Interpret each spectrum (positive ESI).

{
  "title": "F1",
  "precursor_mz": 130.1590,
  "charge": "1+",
  "ms2": [[74.0965, 10, "C4H12N+ loss of C4H8"], [88.1121, 50, "C5H14N+ loss of C3H6"], [130.1590, 100, "precursor"]]
}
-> The ion is C8H20N+. Likely class: Organonitrogen compounds. (p = 1.00). Retention time: 4.0 min. CE 30.

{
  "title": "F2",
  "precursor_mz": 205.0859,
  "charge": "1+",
  "ms2": [[121.0284, 2], [149.0232, 100, "C8H5O3+ loss of C4H8"]]
}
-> The ion is C12H13O3+. (p = 0.99). Retention time: 4.0 min. CE 30.

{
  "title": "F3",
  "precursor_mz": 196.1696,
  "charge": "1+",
  "ms2": [[81.0698, 1, "C6H9+ loss of C6H13NO"], [84.0444, 1, "C4H6NO+ loss of C8H16"], [95.0860, 1, "C7H11+ loss of C5H11NO"], [196.1695, 100, "precursor"]]
}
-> The ion is C12H22NO+. (p = 1.00). Retention time: 4.0 min. CE 30.

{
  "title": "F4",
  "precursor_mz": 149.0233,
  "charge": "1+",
  "ms2": [[93.0332, 3, "C6H5O+ loss of C2O2"], [111.0438, 1], [121.0285, 23, "C7H5O2+ loss of CO"], [121.0392, 4], [149.0233, 100, "precursor"]]
}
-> The ion is C8H5O3+. (p = 1.00). Retention time: 4.0 min. CE 30.

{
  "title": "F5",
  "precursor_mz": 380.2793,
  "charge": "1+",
  "ms2": [[80.9481, 3], [85.1014, 17, "C6H13+"], [102.1277, 100, "C6H16N+"], [219.0101, 6]]
}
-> Ion formula probably C22H38NO4+. (p = 0.69). Retention time: 4.0 min. CE 30.

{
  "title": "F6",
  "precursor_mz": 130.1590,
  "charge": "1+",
  "ms2": [[74.0964, 11, "C4H12N+ loss of C4H8"], [88.1121, 47, "C5H14N+ loss of C3H6"], [130.1590, 100, "precursor"]]
}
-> The ion is C8H20N+. Likely class: Organonitrogen compounds. (p = 1.00). Retention time: 4.0 min. CE 30.

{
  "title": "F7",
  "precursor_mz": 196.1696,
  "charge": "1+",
  "ms2": [[81.0698, 1, "C6H9+ loss of C6H13NO"], [84.0443, 1, "C4H6NO+ loss of C8H16"], [95.0855, 1, "C7H11+ loss of C5H11NO"], [196.1695, 100, "precursor"]]
}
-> The ion is C12H22NO+. (p = 1.00). Retention time: 4.0 min. CE 30.

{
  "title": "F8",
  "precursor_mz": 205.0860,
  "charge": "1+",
  "ms2": [[149.0232, 100, "C8H5O3+ loss of C4H8"]]
}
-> The ion is C12H13O3+. (p = 0.98). Retention time: 4.0 min. CE 30.

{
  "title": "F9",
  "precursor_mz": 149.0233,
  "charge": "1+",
  "ms2": [[93.0339, 3, "C6H5O+ loss of C2O2"], [111.0436, 2], [121.0286, 23, "C7H5O2+ loss of CO"], [121.0392, 4], [149.0233, 100, "precursor"]]
}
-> The ion is C8H5O3+. (p = 1.00). Retention time: 4.0 min. CE 30.

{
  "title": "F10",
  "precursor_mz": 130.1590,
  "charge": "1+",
  "ms2": [[74.0964, 10, "C4H12N+ loss of C4H8"], [88.1121, 47, "C5H14N+ loss of C3H6"], [130.1590, 100, "precursor"]]
}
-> The ion is C8H20N+. (p = 1.00). Retention time: 4.1 min. CE 30.

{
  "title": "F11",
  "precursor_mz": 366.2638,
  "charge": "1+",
  "ms2": [[71.0854, 6, "C5H11+"], [88.1121, 100, "C5H14N+"]]
}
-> Ion formula probably C21H36NO4+. (p = 0.74). Retention time: 4.1 min. CE 30.

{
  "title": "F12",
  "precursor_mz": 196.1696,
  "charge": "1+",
  "ms2": [[81.0699, 1, "C6H9+ loss of C6H13NO"], [84.0444, 1, "C4H6NO+ loss of C8H16"], [95.0856, 1, "C7H11+ loss of C5H11NO"], [196.1695, 100, "precursor"]]
}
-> The ion is C12H22NO+. (p = 1.00). Retention time: 4.1 min. CE 30.

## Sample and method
Organism: Homo sapiens
Mass spectrometer: Thermo Q Exactive HF hybrid Orbitrap
Run details: method: reversed phase C18, positive mode; time: 6 days; treatment: fatty acid supplementation; mass range: lowmz; genotype: HADHA mutant; material: iPSC-derived cardiomyocytes
Title: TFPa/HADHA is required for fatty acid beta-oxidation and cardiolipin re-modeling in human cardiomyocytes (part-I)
